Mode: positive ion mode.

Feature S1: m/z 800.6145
64.8912	6.4
158.0976	4.1 <C11H12N+>
160.8438	6.1
162.9024	5.1
166.0559	5.0
173.0807	6.8 <C8H13O4+>
174.9976	5.8
184.0729	100.0 <C5H15NO4P+>
184.8883	7.9
185.0751	18.6
186.0788	9.2
233.9182	5.8
267.0269	4.1
284.8085	11.6
285.8393	5.6
293.2092	4.2 <C18H29O3+>
294.9921	5.1
327.1337	5.1
337.1174	4.3
444.9474	4.9
446.7396	4.5
460.8186	4.8
473.3326	5.5
485.0156	4.1
536.3069	5.2
536.4036	4.1 <C28H59NO6P+>
561.3261	4.1
800.6082	5.8 <C45H87NO8P+ precursor>
Annotation: Ion formula probably C45H87NO8P+. Class: Glycerophospholipids. (p = 0.75). Observed at 14.9 min.

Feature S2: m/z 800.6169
72.8932	7.6
170.9090	6.5
184.0728	100.0 <C5H15NO4P+>
184.8838	6.7
185.0758	13.1
186.0831	9.5
254.0999	7.2
257.0043	7.1
295.1797	7.9
298.8590	6.9
301.2383	7.5 <C17H33O4+>
303.0038	6.4
304.7919	7.1
322.8655	8.1
339.2409	7.9
362.9296	7.7
401.8073	7.1
440.8140	8.4
448.9477	8.5
453.3895	7.5
505.6881	6.5
524.2724	7.3
525.7618	6.4
530.0412	7.9
537.7391	6.7
552.0955	6.5
614.5379	10.4
691.6484	6.9
Annotation: The ion is C45H87NO8P+. Class: Glycerophospholipids. (p = 0.93). Observed at 7.4 min.

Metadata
Instrument: maXis
Sample metadata: run type: blank
Project: Cave Bacteria Metabolic Profiling
Accession: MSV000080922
